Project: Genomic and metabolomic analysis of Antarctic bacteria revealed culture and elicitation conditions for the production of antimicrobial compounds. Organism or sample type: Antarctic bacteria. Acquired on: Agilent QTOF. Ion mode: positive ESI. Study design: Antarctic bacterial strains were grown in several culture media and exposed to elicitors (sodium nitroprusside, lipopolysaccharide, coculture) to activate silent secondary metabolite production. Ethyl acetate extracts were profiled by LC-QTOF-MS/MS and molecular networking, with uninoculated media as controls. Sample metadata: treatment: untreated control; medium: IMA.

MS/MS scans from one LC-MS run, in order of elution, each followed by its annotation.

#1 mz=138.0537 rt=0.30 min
Major (50-100%) | 138.054 [C7H8NO2+ precursor],94.065 [C6H8N+],92.049 [C6H6N+]
Moderate (15-50%) | 93.055,81.937,53.041
Minor (0-15%) | 136.038,126.026,120.047,112.872,97.042,96.929,96.075,95.066,84.082,82.936,82.059,81.993 [C3NO2+],81.053,78.033 [C5H4N+],72.939,70.064,69.033 [C4H5O+],66.044,65.037 [C5H5+],55.935,52.998,52.948
The ion is C7H8NO2+.

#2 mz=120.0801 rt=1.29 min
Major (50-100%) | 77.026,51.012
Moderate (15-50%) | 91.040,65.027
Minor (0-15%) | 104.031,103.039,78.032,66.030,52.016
Best ion formula, uncertain: C8H10N+.

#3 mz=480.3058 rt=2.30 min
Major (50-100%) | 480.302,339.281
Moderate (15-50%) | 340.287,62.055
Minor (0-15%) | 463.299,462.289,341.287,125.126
The ion is C23H47NO7P+.

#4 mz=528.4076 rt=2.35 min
Major (50-100%) | 528.410 [C26H58NO9+ precursor]
Moderate (15-50%) | 511.383 [C26H55O9+]
Minor (0-15%) | 513.384,512.382 [C25H54NO9+],372.247,372.229,371.231,274.257,273.243 [C16H33O3+],265.155,230.212 [C13H28NO2+],229.211,221.134 [C17H17+],177.111 [C8H17O4+],141.160,133.084 [C6H13O3+],117.089,89.058,87.043,85.099,71.086 [C5H11+],57.068 [C4H9+]
The ion is C26H58NO9+.

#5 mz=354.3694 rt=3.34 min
Major (50-100%) | 88.075 [C4H10NO+],71.085 [C5H11+],57.070 [C4H9+]
Moderate (15-50%) | 354.372 [C23H48NO+ precursor],285.294,284.295 [C18H38NO+],116.106 [C6H14NO+],102.093,97.099,83.080,74.060 [C3H8NO+],72.043 [C3H6NO+],69.073
Minor (0-15%) | 279.119,222.944,176.097,128.102,122.102,89.078,88.112 [C5H14N+],86.095,85.101 [C6H13+],83.046,81.069 [C6H9+],72.092,60.043 [C2H6NO+],58.077,55.056
Ion C23H48NO+, likely [M+H]+ of C23H47NO; structure open.
Structure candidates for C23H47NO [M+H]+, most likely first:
- tricosanamide, CCCCCCCCCCCCCCCCCCCCCCC(N)=O (0.49)
- other (0.51)

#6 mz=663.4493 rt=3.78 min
Major (50-100%) | 663.455 [C42H64O4P+ precursor],607.391 [C38H56O4P+]
Moderate (15-50%) | 608.395,551.327 [C34H48O4P+],495.264 [C30H40O4P+]
Minor (0-15%) | 610.404,609.398,553.337 [C34H50O4P+],552.330,496.267,440.210,439.200 [C26H32O4P+],384.142,327.073,57.070
C42H63O4P, seen as [M+H]+. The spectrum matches Tris(2,4-di-tert-butylphenyl)phosphate, CC(C)(C)c1ccc(OP(=O)(Oc2ccc(C(C)(C)C)cc2C(C)(C)C)Oc2ccc(C(C)(C)C)cc2C(C)(C)C)c(C(C)(C)C)c1 (MSI level 2).
